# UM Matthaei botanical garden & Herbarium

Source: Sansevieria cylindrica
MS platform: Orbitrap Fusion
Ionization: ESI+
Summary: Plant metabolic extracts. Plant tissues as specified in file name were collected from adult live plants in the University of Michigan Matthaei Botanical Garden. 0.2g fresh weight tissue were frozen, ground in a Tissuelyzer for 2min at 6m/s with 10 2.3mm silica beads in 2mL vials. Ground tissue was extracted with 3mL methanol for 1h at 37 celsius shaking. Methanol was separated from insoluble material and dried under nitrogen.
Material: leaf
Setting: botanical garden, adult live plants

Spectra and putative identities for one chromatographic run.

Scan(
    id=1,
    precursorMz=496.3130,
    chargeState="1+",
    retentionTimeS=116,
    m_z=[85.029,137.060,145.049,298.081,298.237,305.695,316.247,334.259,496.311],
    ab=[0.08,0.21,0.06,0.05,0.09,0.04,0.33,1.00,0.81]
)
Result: Likely formula C23H45NO10 ([M+H]+, ion C23H46NO10+).

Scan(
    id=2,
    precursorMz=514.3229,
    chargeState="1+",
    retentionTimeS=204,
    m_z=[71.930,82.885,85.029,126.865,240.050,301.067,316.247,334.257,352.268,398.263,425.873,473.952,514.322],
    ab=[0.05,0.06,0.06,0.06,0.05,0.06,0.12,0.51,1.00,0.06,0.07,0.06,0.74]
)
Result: The ion is C23H48NO11+. Another ion of the same compound would help confirm this.

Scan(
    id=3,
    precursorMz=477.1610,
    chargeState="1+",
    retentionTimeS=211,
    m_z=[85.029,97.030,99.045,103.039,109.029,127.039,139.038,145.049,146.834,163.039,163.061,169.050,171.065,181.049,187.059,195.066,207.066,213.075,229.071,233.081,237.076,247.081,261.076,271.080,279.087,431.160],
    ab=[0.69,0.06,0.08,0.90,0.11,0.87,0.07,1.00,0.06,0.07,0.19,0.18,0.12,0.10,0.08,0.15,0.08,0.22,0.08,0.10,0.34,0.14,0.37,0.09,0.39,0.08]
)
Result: Likely formula C20H28O13 ([M+H]+, ion C20H29O13+). Likely class: Saccharolipids.

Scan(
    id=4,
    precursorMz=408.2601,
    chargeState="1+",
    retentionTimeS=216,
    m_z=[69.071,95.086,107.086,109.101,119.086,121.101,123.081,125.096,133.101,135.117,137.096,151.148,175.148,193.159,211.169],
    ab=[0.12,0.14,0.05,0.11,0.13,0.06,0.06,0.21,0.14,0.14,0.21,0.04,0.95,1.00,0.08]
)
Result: Likely formula C19H34O8 ([M+NH4]+, ion C19H38NO8+).

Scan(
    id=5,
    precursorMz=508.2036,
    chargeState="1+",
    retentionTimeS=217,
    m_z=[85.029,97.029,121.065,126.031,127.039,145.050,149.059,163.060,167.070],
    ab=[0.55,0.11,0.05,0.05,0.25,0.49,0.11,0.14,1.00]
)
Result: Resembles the [M+NH4]+ spectrum of Orcinol gentiobioside (Cc1cc(O)cc(OC2OC(COC3OC(CO)C(O)C(O)C3O)C(O)C(O)C2O)c1, m/z 466.1919); the precursor differs by +C2H2O. That gives C21H30O13 ([M+NH4]+). The link is tentative.

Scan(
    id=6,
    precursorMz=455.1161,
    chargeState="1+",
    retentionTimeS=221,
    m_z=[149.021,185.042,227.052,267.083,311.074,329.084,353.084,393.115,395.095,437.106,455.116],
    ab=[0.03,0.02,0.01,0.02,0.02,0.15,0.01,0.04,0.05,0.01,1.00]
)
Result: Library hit: Licoagroside B; C18H24O12; [M+Na]+; Cc1occc(=O)c1OC1OC(COC(=O)CC(C)(O)CC(=O)O)C(O)C(O)C1O. Regioisomers cannot be ruled out by MS2. Compound class: Lipids and lipid-like molecules > Saccharolipids.

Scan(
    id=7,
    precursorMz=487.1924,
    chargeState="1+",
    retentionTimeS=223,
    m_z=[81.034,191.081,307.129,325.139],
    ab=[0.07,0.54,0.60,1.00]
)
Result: The ion is C21H31N2O11+.

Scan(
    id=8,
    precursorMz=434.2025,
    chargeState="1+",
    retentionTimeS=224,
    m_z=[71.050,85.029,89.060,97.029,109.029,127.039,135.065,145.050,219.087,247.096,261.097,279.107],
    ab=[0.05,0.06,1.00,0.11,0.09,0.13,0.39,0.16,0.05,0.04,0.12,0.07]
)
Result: Likely formula C19H28O10 ([M+NH4]+, ion C19H32NO10+). Likely class: Organooxygen compounds.
Possible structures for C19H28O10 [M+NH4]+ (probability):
- CC(O)C(C)(O)C(=O)OCC1OC(OCCc2ccc(O)cc2)C(O)C(O)C1O (in silico) (0.12)
- something else (0.88)
